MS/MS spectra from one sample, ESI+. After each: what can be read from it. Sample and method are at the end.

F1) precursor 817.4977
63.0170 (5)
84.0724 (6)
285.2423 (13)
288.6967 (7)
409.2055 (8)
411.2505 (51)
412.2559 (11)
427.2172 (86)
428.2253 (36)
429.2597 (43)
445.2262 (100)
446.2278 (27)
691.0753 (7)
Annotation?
Unassigned. Eluted at 4.8 min.

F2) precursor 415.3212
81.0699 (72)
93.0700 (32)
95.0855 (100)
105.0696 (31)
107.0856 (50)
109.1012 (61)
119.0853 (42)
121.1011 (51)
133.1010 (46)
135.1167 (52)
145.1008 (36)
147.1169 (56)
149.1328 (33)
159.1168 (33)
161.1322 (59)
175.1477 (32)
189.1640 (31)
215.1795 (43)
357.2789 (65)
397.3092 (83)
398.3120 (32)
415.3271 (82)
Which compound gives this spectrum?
Unknown. Eluted at 4.9 min.

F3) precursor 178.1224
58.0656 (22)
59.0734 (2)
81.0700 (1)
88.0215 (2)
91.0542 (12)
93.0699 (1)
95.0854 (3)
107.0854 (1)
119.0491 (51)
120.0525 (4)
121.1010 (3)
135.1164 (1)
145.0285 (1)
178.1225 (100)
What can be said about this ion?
Ion formula C11H16NO+; adduct and structure open. Likely class: Benzene and substituted derivatives. Eluted at 4.9 min.
Ranked candidates for C11H16NO [M]+: (3-formylphenyl)methyl-trimethylazanium, C[N+](C)(C)Cc1cccc(C=O)c1, p=0.34; (2-formylphenyl)methyl-trimethylazanium, C[N+](C)(C)Cc1ccccc1C=O, p=0.27; trimethyl(phenacyl)azanium, C[N+](C)(C)CC(=O)c1ccccc1, p=0.16; (4-formylphenyl)methyl-trimethylazanium, C[N+](C)(C)Cc1ccc(C=O)cc1, p=0.04; not listed, p=0.19
Peaks: 58.0656 C3H8N+ (C8H8O lost); 91.0542 C7H7+ (C4H9NO lost); 95.0854 C7H11+ (C4H5NO lost); 119.0491 C8H7O+ (C3H9N lost); 121.1010 C9H13+ (C2H3NO lost); 178.1225 C11H16NO+ (precursor)

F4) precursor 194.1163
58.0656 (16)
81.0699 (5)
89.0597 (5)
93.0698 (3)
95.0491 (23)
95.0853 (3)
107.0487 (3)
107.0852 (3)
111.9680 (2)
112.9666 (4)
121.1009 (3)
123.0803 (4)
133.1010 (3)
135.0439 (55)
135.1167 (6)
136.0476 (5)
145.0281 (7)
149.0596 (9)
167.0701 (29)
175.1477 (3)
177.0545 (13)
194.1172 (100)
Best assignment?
Ion formula C11H16NO2+; adduct and structure open. Eluted at 5.0 min.
Peaks: 58.0656 C3H8N+ (C8H8O2 lost); 81.0699 C6H9+ (C5H7NO2 lost); 93.0698 C7H9+ (C4H7NO2 lost); 95.0491 C6H7O+ (C5H9NO lost); 95.0853 C7H11+ (C4H5NO2 lost); 107.0487 C7H7O+ (C4H9NO lost); 107.0852 C8H11+ (C3H5NO2 lost); 121.1009 C9H13+ (C2H3NO2 lost); 123.0803 C8H11O+ (C3H5NO lost); 133.1010 C10H13+ (CH3NO2 lost); 135.0439 C8H7O2+ (C3H9N lost); 135.1167 C10H15+ (CHNO2 lost); 149.0596 C9H9O2+ (C2H7N lost); 194.1172 C11H16NO2+ (precursor)

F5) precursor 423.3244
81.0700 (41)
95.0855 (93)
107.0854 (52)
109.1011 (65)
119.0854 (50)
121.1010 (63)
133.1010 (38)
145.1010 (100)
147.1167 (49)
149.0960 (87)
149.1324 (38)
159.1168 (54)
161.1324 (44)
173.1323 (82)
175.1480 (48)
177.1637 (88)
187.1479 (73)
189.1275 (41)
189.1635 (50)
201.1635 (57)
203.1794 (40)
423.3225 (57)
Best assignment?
Ion formula C29H43O2+; adduct and structure open. Eluted at 5.0 min.
Peaks: 81.0700 C6H9+; 95.0855 C7H11+; 107.0854 C8H11+; 109.1011 C8H13+; 119.0854 C9H11+; 121.1010 C9H13+; 133.1010 C10H13+; 145.1010 C11H13+; 147.1167 C11H15+; 149.0960 C10H13O+; 149.1324 C11H17+; 159.1168 C12H15+; 161.1324 C12H17+; 173.1323 C13H17+; 175.1480 C13H19+; 177.1637 C13H21+; 187.1479 C14H19+; 189.1275 C13H17O+; 189.1635 C14H21+; 201.1635 C15H21+; 203.1794 C15H23+; 423.3225 C29H43O2+ (precursor)

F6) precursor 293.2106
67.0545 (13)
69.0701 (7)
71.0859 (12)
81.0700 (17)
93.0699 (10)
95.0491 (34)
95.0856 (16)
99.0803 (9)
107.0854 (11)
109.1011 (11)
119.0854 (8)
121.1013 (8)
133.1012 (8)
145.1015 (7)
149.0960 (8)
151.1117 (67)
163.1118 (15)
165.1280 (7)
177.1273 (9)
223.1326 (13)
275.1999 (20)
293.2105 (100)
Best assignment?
Ion formula C18H29O3+; adduct and structure open. Eluted at 5.1 min.
Peaks: 67.0545 C5H7+; 69.0701 C5H9+; 71.0859 C5H11+; 81.0700 C6H9+; 93.0699 C7H9+; 95.0491 C6H7O+ (C12H22O2 lost); 95.0856 C7H11+ (C11H18O3 lost); 99.0803 C6H11O+ (C12H18O2 lost); 107.0854 C8H11+ (C10H18O3 lost); 109.1011 C8H13+ (C10H16O3 lost); 119.0854 C9H11+ (C9H18O3 lost); 121.1013 C9H13+ (C9H16O3 lost); 133.1012 C10H13+ (C8H16O3 lost); 145.1015 C11H13+ (C7H16O3 lost); 149.0960 C10H13O+ (C8H16O2 lost); 151.1117 C10H15O+ (C8H14O2 lost); 163.1118 C11H15O+ (C7H14O2 lost); 165.1280 C11H17O+ (C7H12O2 lost); 177.1273 C12H17O+ (C6H12O2 lost); 223.1326 C13H19O3+ (C5H10 lost); 275.1999 C18H27O2+ (H2O lost); 293.2105 C18H29O3+ (precursor)

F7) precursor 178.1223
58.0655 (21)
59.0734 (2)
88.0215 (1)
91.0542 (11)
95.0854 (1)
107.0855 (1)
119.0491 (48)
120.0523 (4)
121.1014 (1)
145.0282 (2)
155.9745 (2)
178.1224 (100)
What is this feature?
Ion formula C11H16NO+; adduct and structure open. Likely class: Benzene and substituted derivatives. Eluted at 5.1 min.
Ranked candidates for C11H16NO [M]+: (3-formylphenyl)methyl-trimethylazanium, C[N+](C)(C)Cc1cccc(C=O)c1, p=0.34; (2-formylphenyl)methyl-trimethylazanium, C[N+](C)(C)Cc1ccccc1C=O, p=0.27; trimethyl(phenacyl)azanium, C[N+](C)(C)CC(=O)c1ccccc1, p=0.16; (4-formylphenyl)methyl-trimethylazanium, C[N+](C)(C)Cc1ccc(C=O)cc1, p=0.04; not listed, p=0.19
Peaks: 58.0655 C3H8N+ (C8H8O lost); 91.0542 C7H7+ (C4H9NO lost); 119.0491 C8H7O+ (C3H9N lost); 178.1224 C11H16NO+ (precursor)

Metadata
Sample origin: Mus musculus
MS platform: Q Exactive
Strain: C57BL/6N
Method: C18 UHPLC, Q Exactive, positive mode
Material: feces
Title: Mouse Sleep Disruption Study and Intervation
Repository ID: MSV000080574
